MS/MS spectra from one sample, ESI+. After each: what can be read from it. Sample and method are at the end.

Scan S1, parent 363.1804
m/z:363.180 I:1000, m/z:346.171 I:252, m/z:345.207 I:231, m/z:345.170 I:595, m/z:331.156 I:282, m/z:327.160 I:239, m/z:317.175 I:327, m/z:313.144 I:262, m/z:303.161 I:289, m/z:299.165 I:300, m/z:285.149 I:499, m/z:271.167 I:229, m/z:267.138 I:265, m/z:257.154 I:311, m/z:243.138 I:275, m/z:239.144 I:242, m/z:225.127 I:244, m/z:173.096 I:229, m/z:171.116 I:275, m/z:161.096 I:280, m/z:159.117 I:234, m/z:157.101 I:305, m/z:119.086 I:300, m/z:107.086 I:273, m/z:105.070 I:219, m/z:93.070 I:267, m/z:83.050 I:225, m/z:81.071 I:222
Composition C20H27O6+; not identified further. (p = 1.00). It comes off at 7.8 min.

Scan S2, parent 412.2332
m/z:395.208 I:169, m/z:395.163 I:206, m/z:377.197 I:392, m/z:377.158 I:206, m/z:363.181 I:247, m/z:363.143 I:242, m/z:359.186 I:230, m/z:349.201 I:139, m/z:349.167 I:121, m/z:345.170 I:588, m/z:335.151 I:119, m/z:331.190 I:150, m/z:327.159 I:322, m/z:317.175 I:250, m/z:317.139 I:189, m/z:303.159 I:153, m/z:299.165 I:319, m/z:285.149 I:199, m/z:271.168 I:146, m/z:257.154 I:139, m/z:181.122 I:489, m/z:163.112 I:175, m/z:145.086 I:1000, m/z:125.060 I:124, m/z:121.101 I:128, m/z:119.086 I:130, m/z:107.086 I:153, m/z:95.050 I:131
Fragments: 377.197 C21H29O6+, 299.165 C19H23O3+, 181.122 C11H17O2+. Likely formula C21H30O7 ([M+NH4]+, ion C21H34NO7+). (p = 0.98). It comes off at 7.8 min.

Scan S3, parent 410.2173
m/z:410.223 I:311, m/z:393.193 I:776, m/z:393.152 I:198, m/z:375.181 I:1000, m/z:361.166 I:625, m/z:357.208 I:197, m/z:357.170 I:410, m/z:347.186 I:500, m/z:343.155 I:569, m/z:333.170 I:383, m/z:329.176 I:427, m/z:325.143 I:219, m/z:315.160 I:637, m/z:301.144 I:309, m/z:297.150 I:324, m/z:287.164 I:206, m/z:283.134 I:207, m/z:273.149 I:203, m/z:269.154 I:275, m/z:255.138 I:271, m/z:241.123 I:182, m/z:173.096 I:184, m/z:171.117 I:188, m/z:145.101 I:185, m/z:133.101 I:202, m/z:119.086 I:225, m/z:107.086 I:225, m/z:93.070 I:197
Peaks explained: 393.193 C21H29O7+, 375.181 C21H27O6+. Likely formula C21H28O7 ([M+NH4]+, ion C21H32NO7+). (p = 0.93). It comes off at 7.8 min.

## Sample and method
Source given for the study: environmental samples
Acquired on: Q Exactive
Preparation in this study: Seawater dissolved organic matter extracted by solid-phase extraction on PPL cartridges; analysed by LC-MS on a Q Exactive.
Extract: solid-phase extraction, PPL cartridge
Setting: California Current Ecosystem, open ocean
Material: seawater dissolved organic matter
Title: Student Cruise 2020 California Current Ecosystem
